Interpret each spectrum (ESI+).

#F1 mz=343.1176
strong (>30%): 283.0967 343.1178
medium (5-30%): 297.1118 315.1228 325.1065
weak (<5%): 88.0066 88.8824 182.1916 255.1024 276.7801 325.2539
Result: The ion is C19H19O6+. Elutes at 4.1 min.
Assigned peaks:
- 343.1178 C19H19O6+ (precursor)
- 325.1065 C19H17O5+
- 315.1228 C18H19O5+
- 297.1118 C18H17O4+
- 283.0967 C17H15O4+

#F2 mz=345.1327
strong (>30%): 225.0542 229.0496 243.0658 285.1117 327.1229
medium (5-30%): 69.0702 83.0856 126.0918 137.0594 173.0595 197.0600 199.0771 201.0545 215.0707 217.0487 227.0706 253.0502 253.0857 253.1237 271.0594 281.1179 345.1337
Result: The ion is C19H21O6+. Elutes at 4.0 min.
Assigned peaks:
- 345.1337 C19H21O6+ (precursor)
- 327.1229 C19H19O5+
- 285.1117 C17H17O4+
- 281.1179 C18H17O3+
- 271.0594 C15H11O5+
- 253.0857 C16H13O3+
- 243.0658 C14H11O4+
- 229.0496 C13H9O4+
- 227.0706 C14H11O3+
- 225.0542 C14H9O3+
- 217.0487 C12H9O4+
- 215.0707 C13H11O3+
- 201.0545 C12H9O3+
- 197.0600 C13H9O2+
- 173.0595 C11H9O2+
- 137.0594 C8H9O2+
- 83.0856 C6H11+
- 69.0702 C5H9+

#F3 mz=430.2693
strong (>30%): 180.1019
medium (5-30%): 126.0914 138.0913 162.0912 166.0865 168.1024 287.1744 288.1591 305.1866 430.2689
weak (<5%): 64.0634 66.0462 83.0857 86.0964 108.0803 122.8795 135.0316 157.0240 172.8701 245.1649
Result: The ion is C24H36N3O4+. Elutes at 4.0 min.
Assigned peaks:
- 430.2689 C24H36N3O4+ (precursor)
- 305.1866 C17H25N2O3+
- 288.1591 C17H22NO3+
- 287.1744 C17H23N2O2+
- 245.1649 C15H21N2O+
- 180.1019 C10H14NO2+
- 168.1024 C9H14NO2+
- 166.0865 C9H12NO2+
- 162.0912 C10H12NO+
- 138.0913 C8H12NO+
- 126.0914 C7H12NO+
- 108.0803 C7H10N+

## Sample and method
Organism: Homo sapiens
MS platform: Q Exactive
Sample metadata: clinical group: rheumatoid arthritis; time: 14 days before diet; treatment: Rox diet; material: feces
Data set: Pilot Data - Human Rheumatoid arthritis
MassIVE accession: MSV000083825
